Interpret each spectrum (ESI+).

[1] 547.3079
70.0654 / 14 <C4H8N+>, 86.0965 / 47 <C5H12N+>, 116.0706 / 29 <C5H10NO2+>, 178.0862 / 100 <C10H12NO2+>, 178.1225 / 28 <C11H16NO+>, 179.0898 / 13, 229.1546 / 18 <C11H21N2O3+>, 291.1696 / 44 <C16H23N2O3+>, 291.2050 / 11 <C17H27N2O2+>, 319.1660 / 33 <C17H23N2O4+>
-> Likely formula C28H42N4O7 ([M+H]+, ion C28H43N4O7+). Retention 183 s.

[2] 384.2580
59.0496 / 69 <C3H7O+>, 74.0967 / 4, 103.0754 / 19 <C5H11O2+>, 117.0546 / 4 <C5H9O3+>, 117.0909 / 6 <C6H13O2+>, 131.0702 / 100 <C6H11O3+>, 132.0732 / 6, 189.1118 / 4, 311.0791 / 3, 367.2349 / 4
-> Likely formula C17H34O8 ([M+NH4]+, ion C17H38NO8+). Retention 184 s.

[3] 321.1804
83.0856 / 20 <C6H11+>, 108.0807 / 53 <C7H10N+>, 126.0912 / 41 <C7H12NO+>, 136.0755 / 16 <C8H10NO+>, 150.0913 / 81 <C9H12NO+>, 168.1018 / 100 <C9H14NO2+>, 178.0861 / 62 <C10H12NO2+>, 196.0966 / 30 <C10H14NO3+>, 275.1749 / 37 <C16H23N2O2+>, 303.1692 / 31 <C17H23N2O3+>
-> Likely formula C17H24N2O4 ([M+H]+, ion C17H25N2O4+). Retention 186 s.

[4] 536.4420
72.0810 / 21 <C4H10N+>, 84.0808 / 5 <C5H10N+>, 112.0757 / 5 <C6H10NO+>, 394.3109 / 8, 412.3205 / 5, 430.3312 / 5, 448.3404 / 5 <C27H46NO4+>, 519.4163 / 14 <C31H55N2O4+>, 520.4177 / 5, 536.4417 / 100 <C31H58N3O4+ (precursor)>
-> Likely formula C31H57N3O4 ([M+H]+, ion C31H58N3O4+). Retention 187 s.

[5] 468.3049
67.0546 / 3, 70.0655 / 3, 81.0702 / 6 <C6H9+>, 86.0965 / 3, 95.0604 / 3, 109.1012 / 7 <C8H13+>, 110.0713 / 62 <C5H8N3+>, 156.0768 / 100 <C6H10N3O2+>, 422.3006 / 3, 468.3069 / 55 <C24H42N3O6+ (precursor)>
-> Likely formula C24H41N3O6 ([M+H]+, ion C24H42N3O6+). Retention 187 s.

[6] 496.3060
60.0812 / 2, 86.0965 / 12 <C5H12N+>, 104.1070 / 18 <C5H14NO+>, 124.9997 / 4, 184.0733 / 100 <C5H15NO4P+>, 185.0773 / 4, 478.2923 / 3
-> [M+H]+ of PC 15:0, C23H46NO8P. Retention 190 s.

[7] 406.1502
81.0700 / 40 <C6H9+>, 123.1164 / 32 <C9H15+>, 149.0598 / 53 <C9H9O2+>, 161.0599 / 36 <C10H9O2+>, 195.0654 / 59 <C10H11O4+>, 203.0698 / 59 <C12H11O3+>, 293.1471 / 73, 311.0904 / 30 <C18H15O5+>, 371.1132 / 100 <C20H19O7+>, 372.1156 / 31
-> Ion formula C20H24NO8+; adduct and structure open. Retention 192 s.

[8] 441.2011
59.0496 / 3, 72.0810 / 2, 89.1074 / 2, 131.0702 / 4, 145.0283 / 20 <C9H5O2+>, 177.0546 / 100 <C10H9O3+ feruloyl acylium>, 178.0580 / 11, 248.1278 / 4 <C14H18NO3+ (*CCCCNC(=O)C=Cc1ccc(O)c(OC)c1)>, 265.1542 / 27 <C14H21N2O3+ (*NCCCCNC(=O)C=Cc1ccc(O)c(OC)c1)>, 266.1573 / 4
-> C24H28N2O6, seen as [M+H]+. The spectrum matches Diferuloyl putrescine, c1cc(O)c(OC)cc1C=CC(=O)NCCCCNC(=O)C=Cc1ccc(O)c(OC)c1 (MSI level 2). Retention 194 s.

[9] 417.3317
70.0654 / 18 <C4H8N+>, 72.0810 / 51 <C4H10N+>, 81.0700 / 12 <C6H9+>, 95.0854 / 16 <C7H11+>, 167.0702 / 13 <C9H11O3+>, 301.2119 / 13 <C15H29N2O4+>, 319.2245 / 32 <C15H31N2O5+>, 381.3138 / 14, 399.3219 / 13 <C22H43N2O4+>, 417.3324 / 100 <C22H45N2O5+ (precursor)>
-> Ion formula C22H45N2O5+; adduct and structure open. Retention 195 s.

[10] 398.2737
59.0496 / 79 <C3H7O+>, 72.0810 / 4, 86.0965 / 4, 103.0753 / 11 <C5H11O2+>, 117.0910 / 12 <C6H13O2+>, 131.0702 / 100 <C6H11O3+>, 132.0735 / 7, 175.1328 / 4 <C9H19O3+>, 189.1119 / 4 <C9H17O4+>, 381.2510 / 4
-> Likely formula C18H36O8 ([M+NH4]+, ion C18H40NO8+). Retention 196 s.
Ranked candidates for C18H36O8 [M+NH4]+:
- CC(O)COC(C)COC(C)COC(C)COC(C)COC(C)C(=O)O (in silico), p=0.20
- CC(O)COC(C)COC(C)COC(C)C(=O)OC(C)COC(C)CO, p=0.03
- something else, p=0.77

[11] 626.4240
70.0655 / 36 <C4H8N+>, 86.0965 / 100 <C5H12N+>, 115.0865 / 58 <C5H11N2O+>, 185.1284 / 35 <C9H17N2O2+>, 198.1234 / 25 <C9H16N3O2+>, 199.1800 / 29 <C11H23N2O+>, 216.1346 / 38 <C9H18N3O3+>, 227.1753 / 52 <C12H23N2O2+>, 298.2108 / 32, 626.4242 / 48 <C30H56N7O7+ (precursor)>
-> Likely formula C30H55N7O7 ([M+H]+, ion C30H56N7O7+). Retention 197 s.

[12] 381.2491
57.0340 / 2, 59.0496 / 100 <C3H7O+>, 60.0530 / 4, 103.0753 / 17 <C5H11O2+>, 117.0909 / 7 <C6H13O2+>, 131.0702 / 91 <C6H11O3+>, 132.0735 / 7, 175.1331 / 2, 189.1122 / 2
-> Likely formula C18H36O8 ([M+H]+, ion C18H37O8+). Retention 199 s.
Ranked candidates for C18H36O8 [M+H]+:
- CC(O)COC(C)COC(C)COC(C)COC(C)COC(C)C(=O)O (in silico), p=0.18
- CC(O)COC(C)COC(C)COC(C)C(=O)OC(C)COC(C)CO, p=0.05
- CC(O)COC(C)COC(C)COC(C)COC(C)COCCC(=O)O, p=0.03
- something else, p=0.74

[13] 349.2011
229.1945 / 8 <C17H25+>, 239.1794 / 19 <C18H23+>, 257.1895 / 60 <C18H25O+>, 258.1927 / 16, 285.1840 / 68 <C19H25O2+>, 286.1874 / 15, 303.1946 / 100 <C19H27O3+>, 304.1974 / 22, 331.1896 / 22 <C20H27O4+>, 349.2001 / 43 <C20H29O5+ (precursor)>
-> Likely formula C20H28O5 ([M+H]+, ion C20H29O5+). Retention 199 s.
Ranked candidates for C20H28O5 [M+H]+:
- Gibberellin A53, C=C1CC23CC1(O)CCC2C1(C)CCCC(C)(C(=O)O)C1C3C(=O)O, p=0.09
- C=C1CC23CC1CCC2C1(CO)CCCC(C)(C(=O)O)C1C3C(=O)O, p=0.07
- C=C1CC2(C=O)CC1CCC2C1(C)CCCC(C)(C(=O)O)C1C(=O)O, p=0.03
- something else, p=0.81

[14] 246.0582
95.0854 / 3, 124.0869 / 30, 201.1267 / 4, 212.0703 / 3, 228.0477 / 100 <C13H10NOS+>, 229.0508 / 15, 246.0579 / 37 <C13H12NO2S+ (precursor)>
-> Likely formula C13H11NO2S ([M+H]+, ion C13H12NO2S+). Retention 199 s.

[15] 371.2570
95.0856 / 18 <C7H11+>, 107.0854 / 14 <C8H11+>, 121.1011 / 14 <C9H13+>, 145.1012 / 14 <C11H13+>, 157.1007 / 15 <C12H13+>, 159.1170 / 16 <C12H15+>, 335.2370 / 18 <C24H31O+>, 353.2477 / 100 <C24H33O2+>, 354.2513 / 30, 371.2594 / 52 <C24H35O3+ (precursor)>
-> Ion formula C24H35O3+; adduct and structure open. Retention 200 s.

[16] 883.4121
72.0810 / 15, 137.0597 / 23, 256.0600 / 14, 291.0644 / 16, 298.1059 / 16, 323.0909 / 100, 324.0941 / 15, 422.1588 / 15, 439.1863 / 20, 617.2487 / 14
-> Not annotated. Retention 202 s.

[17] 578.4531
70.0654 / 4 <C4H8N+>, 86.0964 / 4 <C5H12N+>, 100.0757 / 35 <C5H10NO+>, 112.0756 / 6 <C6H10NO+>, 412.3211 / 6, 430.3304 / 5 <C27H44NO3+>, 448.3434 / 4 <C27H46NO4+>, 542.4312 / 10 <C33H56N3O3+>, 560.4420 / 10 <C33H58N3O4+>, 578.4521 / 100 <C33H60N3O5+ (precursor)>
-> Likely formula C33H59N3O5 ([M+H]+, ion C33H60N3O5+). Retention 208 s.
Ranked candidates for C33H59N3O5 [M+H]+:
- CC(=O)NCCCCNCCCNC(=O)CCC(C)C1CCC2C3C(O)C(O)C4CC(O)CCC4(C)C3CCC12C, p=0.12
- N-acetyl-spermidine-CA, CC(=O)NCCCCNCCCNC(=O)CCC(C)C1CCC2C3C(O)CC4CC(O)CCC4(C)C3CC(O)C12C, p=0.09
- CC(=O)NCCCNCCCCNC(=O)CCC(C)C1CCC2C3C(O)CC4CC(O)CCC4(C)C3CC(O)C12C (in silico), p=0.03
- something else, p=0.76

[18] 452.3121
84.0809 / 5 <C5H10N+>, 95.0604 / 6 <C5H7N2+>, 110.0713 / 57 <C5H8N3+>, 112.0870 / 7 <C5H10N3+>, 156.0768 / 30 <C6H10N3O2+>, 244.0427 / 4, 249.1852 / 5 <C16H25O2+>, 406.3061 / 15 <C23H40N3O3+>, 407.3080 / 4, 452.3117 / 100 <C24H42N3O5+ (precursor)>
-> Likely formula C24H41N3O5 ([M+H]+, ion C24H42N3O5+). Class: Carboxylic acids and derivatives. Retention 209 s.
Ranked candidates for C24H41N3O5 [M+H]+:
- O=C(O)CCCCCCCCCCCCCCCCC(=O)NC(Cc1cnc[nH]1)C(=O)O (in silico), p=0.12
- O=C(CCCCCCCC1OC1CCCCCCCCO)NC(Cc1cnc[nH]1)C(=O)O (in silico), p=0.04
- something else, p=0.84

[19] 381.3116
72.0811 / 100 <C4H10N+>, 81.0700 / 10 <C6H9+>, 89.1074 / 71 <C4H13N2+>, 95.0856 / 10 <C7H11+>, 98.0599 / 8 <C5H8NO+>, 229.1949 / 8, 346.2737 / 18 <C22H36NO2+>, 363.3008 / 41 <C22H39N2O2+>, 364.3043 / 9, 381.3113 / 22 <C22H41N2O3+ (precursor)>
-> Likely formula C22H40N2O3 ([M+H]+, ion C22H41N2O3+). Retention 211 s.
Ranked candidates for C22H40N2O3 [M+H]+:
- CCCCCC(O)C=CC1CCC(=O)C1CCCCC(=O)NCCCCN (in silico), p=0.11
- something else, p=0.89

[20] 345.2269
81.0700 / 38 <C6H9+>, 93.0699 / 36 <C7H9+>, 107.0855 / 40 <C8H11+>, 121.1011 / 94 <C9H13+>, 125.0960 / 47 <C8H13O+>, 139.1117 / 53 <C9H15O+>, 203.1272 / 65 <C10H19O4+>, 211.1325 / 37 <C12H19O3+>, 273.1844 / 81 <C18H25O2+>, 291.1950 / 100 <C18H27O3+>
-> Likely formula C18H32O6 ([M+H]+, ion C18H33O6+). Retention 211 s.
Ranked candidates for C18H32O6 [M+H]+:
- delta14-9-PhytoF, CCC(O)C=CC(O)C1CC(O)C(CCCCCCCC(=O)O)O1, p=0.13
- FA 18:2+4O, CCC(O)C1CC(O)C(C=CC(O)CCCCCCCC(=O)O)O1, p=0.08
- delta10-13-PhytoF, CCC1OC(C(O)C=CC(O)CCCCCCCC(=O)O)CC1O, p=0.06
- delta14-10-PhytoF, CCC(O)C=CC1OC(C(O)CCCCCCCC(=O)O)CC1O, p=0.04
- something else, p=0.69

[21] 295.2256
58.0656 / 81, 67.0546 / 56 <C5H7+>, 81.0700 / 74 <C6H9+>, 93.0698 / 50 <C7H9+>, 95.0857 / 50 <C7H11+>, 107.0854 / 46 <C8H11+>, 121.1010 / 72 <C9H13+>, 151.1116 / 51 <C10H15O+>, 277.2153 / 100 <C18H29O2+>, 295.2258 / 47 <C18H31O3+ (precursor)>
-> Ion formula C18H31O3+; adduct and structure open. Retention 214 s.

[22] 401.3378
72.0810 / 58 <C4H10N+>, 73.0651 / 8 <C4H9O+>, 81.0700 / 8 <C6H9+>, 95.0854 / 12 <C7H11+>, 348.2892 / 11 <C22H38NO2+>, 365.3162 / 12 <C22H41N2O2+>, 366.2990 / 23 <C22H40NO3+>, 383.3264 / 20 <C22H43N2O3+>, 384.3141 / 8, 401.3371 / 100 <C22H45N2O4+ (precursor)>
-> Likely formula C22H44N2O4 ([M+H]+, ion C22H45N2O4+). Retention 214 s.

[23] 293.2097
58.0656 / 59, 81.0700 / 58 <C6H9+>, 93.0698 / 33 <C7H9+>, 95.0854 / 58 <C7H11+>, 107.0857 / 37 <C8H11+>, 119.0852 / 34 <C9H11+>, 133.1008 / 32 <C10H13+>, 151.1119 / 66 <C10H15O+>, 275.1998 / 100 <C18H27O2+>, 293.2101 / 74 <C18H29O3+ (precursor)>
-> Ion formula C18H29O3+; adduct and structure open. Retention 216 s.

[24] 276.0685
200.0289 / 73 <C12H8OS+•>, 202.0319 / 22, 216.0239 / 20 <C12H8O2S+•>, 216.0478 / 21 <C12H10NOS+>, 217.0318 / 100 <C12H9O2S+>, 218.0374 / 23, 231.0473 / 80 <C13H11O2S+>, 244.0423 / 60 <C13H10NO2S+>, 259.0418 / 31 <C14H11O3S+>, 276.0683 / 50 <C14H14NO3S+ (precursor)>
-> Ion formula C14H14NO3S+; adduct and structure open. Retention 217 s.

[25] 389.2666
81.0698 / 21 <C6H9+>, 95.0853 / 30 <C7H11+>, 107.0854 / 17 <C8H11+>, 121.1010 / 21 <C9H13+>, 159.1168 / 20 <C12H15+>, 335.2369 / 32 <C24H31O+>, 353.2473 / 100 <C24H33O2+>, 354.2509 / 22, 371.2577 / 98 <C24H35O3+>, 372.2609 / 32
-> Ion formula C24H37O4+; adduct and structure open. Retention 217 s.

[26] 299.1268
107.0491 / 70 <C7H7O+ (*Cc1cccc(O)c1)>, 108.0522 / 5, 133.0647 / 100 <C9H9O+>, 134.0680 / 10, 145.0647 / 8 <C10H9O+>, 149.0597 / 9 <C9H9O2+>, 245.0957 / 7 <C18H13O+>, 263.1061 / 23 <C18H15O2+>, 264.1096 / 6, 281.1165 / 14 <C18H17O3+>
-> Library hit: Enterolactone; C18H18O4; [M+H]+; O=C1OCC(Cc2cccc(O)c2)C1Cc1cccc(O)c1. No standard was run, so an isomer is possible. Retention 219 s.

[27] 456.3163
57.0340 / 2, 59.0496 / 79 <C3H7O+>, 60.0529 / 2, 103.0753 / 13 <C5H11O2+>, 117.0909 / 11 <C6H13O2+>, 131.0702 / 100 <C6H11O3+>, 132.0734 / 6, 175.1328 / 5 <C9H19O3+>, 189.1121 / 5 <C9H17O4+>, 447.3480 / 2
-> Likely formula C21H42O9 ([M+NH4]+, ion C21H46NO9+). Class: Organooxygen compounds. Retention 219 s.
Ranked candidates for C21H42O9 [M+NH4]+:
- CC(O)COC(C)COC(C)COC(C)COC(C)COC(C)COC(C)C(=O)O (in silico), p=0.15
- CC(O)COC(C)COC(C)COC(C)COC(C)COC(C)COCCC(=O)O, p=0.05
- something else, p=0.80

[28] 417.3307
58.0656 / 21 <C3H8N+>, 70.0654 / 100 <C4H8N+>, 81.0701 / 18 <C6H9+>, 95.0853 / 20 <C7H11+>, 167.0700 / 26 <C9H11O3+>, 181.0494 / 18 <C9H9O4+>, 334.2738 / 32 <C21H36NO2+>, 399.3213 / 72 <C22H43N2O4+>, 400.3267 / 18, 417.3321 / 55 <C22H45N2O5+ (precursor)>
-> Tentative composition C22H45N2O5+. Another ion of the same compound would help confirm this. Retention 220 s.

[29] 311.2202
67.0546 / 22 <C5H7+>, 81.0700 / 36 <C6H9+>, 93.0698 / 20 <C7H9+>, 95.0854 / 32 <C7H11+>, 109.1011 / 23 <C8H13+>, 121.1011 / 29 <C9H13+>, 133.1010 / 21 <C10H13+>, 275.1999 / 66 <C18H27O2+>, 293.2102 / 100 <C18H29O3+>, 294.2135 / 22
-> Ion formula C18H31O4+; adduct and structure open. Class: Fatty Acyls. Retention 220 s.

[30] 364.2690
81.0700 / 11 <C6H9+>, 95.0854 / 9 <C7H11+>, 109.1010 / 9 <C8H13+>, 121.1011 / 10 <C9H13+>, 257.1892 / 9, 275.1998 / 58 <C18H27O2+>, 276.2032 / 14, 293.2102 / 100 <C18H29O3+>, 294.2135 / 23, 311.2206 / 33 <C18H31O4+>
-> Likely formula C18H34O6 ([M+NH4]+, ion C18H38NO6+). Retention 221 s.
Ranked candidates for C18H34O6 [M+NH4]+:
- Phloionic acid, O=C(O)CCCCCCCC(O)C(O)CCCCCCCC(=O)O, p=0.46
- something else, p=0.54

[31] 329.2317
81.0700 / 17 <C6H9+>, 95.0854 / 16 <C7H11+>, 109.1012 / 12 <C8H13+>, 121.1011 / 15 <C9H13+>, 163.0752 / 15 <C10H11O2+>, 275.1998 / 54 <C18H27O2+>, 276.2033 / 13, 293.2102 / 100 <C18H29O3+>, 294.2133 / 20, 311.2205 / 13 <C18H31O4+>
-> Ion formula C18H33O5+; adduct and structure open. Retention 221 s.

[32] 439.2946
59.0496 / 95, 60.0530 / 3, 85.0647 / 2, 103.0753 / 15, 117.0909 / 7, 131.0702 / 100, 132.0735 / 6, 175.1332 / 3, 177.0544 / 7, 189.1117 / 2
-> No annotation. Retention 221 s.

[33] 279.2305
67.0546 / 69 <C5H7+>, 69.0702 / 27 <C5H9+>, 81.0701 / 100 <C6H9+>, 95.0855 / 96 <C7H11+>, 109.1012 / 55 <C8H13+>, 121.1013 / 29 <C9H13+>, 123.1168 / 31 <C9H15+>, 204.0441 / 28, 261.2209 / 30 <C18H29O+>, 279.2312 / 96 <C18H31O2+ (precursor)>
-> Ion formula C18H31O2+; adduct and structure open. Retention 223 s.

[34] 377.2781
67.0546 / 33 <C5H7+>, 72.0810 / 96 <C4H10N+>, 81.0700 / 36 <C6H9+>, 95.0856 / 41 <C7H11+>, 121.1012 / 27 <C9H13+>, 279.2321 / 32 <C18H31O2+>, 342.2429 / 37 <C22H32NO2+>, 359.2692 / 100 <C22H35N2O2+>, 360.2738 / 29, 377.2800 / 64 <C22H37N2O3+ (precursor)>
-> Likely formula C22H36N2O3 ([M+H]+, ion C22H37N2O3+). Retention 224 s.

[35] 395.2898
70.0654 / 100 <C4H8N+>, 81.0701 / 22 <C6H9+>, 87.0919 / 23 <C4H11N2+>, 88.0759 / 16 <C4H10NO+>, 95.0855 / 23 <C7H11+>, 109.1012 / 20 <C8H13+>, 359.2686 / 27 <C22H35N2O2+>, 377.2300 / 30, 377.2800 / 42 <C22H37N2O3+>, 395.2906 / 95 <C22H39N2O4+ (precursor)>
-> Ion formula C22H39N2O4+; adduct and structure open. Retention 224 s.

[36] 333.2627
67.0545 / 41 <C5H7+>, 81.0700 / 73 <C6H9+>, 95.0855 / 79 <C7H11+>, 109.1011 / 52 <C8H13+>, 121.1011 / 24 <C9H13+>, 123.1167 / 31 <C9H15+>, 135.1167 / 22 <C10H15+>, 261.2208 / 34 <C18H29O+>, 279.2311 / 100 <C18H31O2+>, 280.2347 / 23
-> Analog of 13,14-dihydro Prostaglandin F1-alpha (CCCCCC(O)CCC1C(O)CC(O)C1CCCCCCC(=O)O); mass difference -26.0157, -C2H2. Ion C18H37O5+, neutral C18H36O5. Probably C2H2 fewer; the site is not known. Treat the relationship as a lead only. Retention 224 s.

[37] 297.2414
67.0546 / 39 <C5H7+>, 69.0702 / 22 <C5H9+>, 81.0700 / 68 <C6H9+>, 95.0854 / 78 <C7H11+>, 109.1011 / 48 <C8H13+>, 121.1011 / 27 <C9H13+>, 123.1166 / 25 <C9H15+>, 261.2207 / 32 <C18H29O+>, 279.2311 / 100 <C18H31O2+>, 280.2344 / 24
-> Ion formula C18H33O3+; adduct and structure open. Retention 225 s.

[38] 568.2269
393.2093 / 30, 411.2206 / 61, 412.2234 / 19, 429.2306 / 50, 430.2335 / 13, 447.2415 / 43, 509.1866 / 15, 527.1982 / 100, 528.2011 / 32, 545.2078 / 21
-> Unknown. Retention 225 s.

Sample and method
Species: Mus musculus
Mass spectrometer: Q Exactive
Method: C18 UHPLC, Q Exactive, positive mode
Strain: C57BL/6N
Material: feces
Title: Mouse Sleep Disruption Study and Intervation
Tags: Sleep Disruption
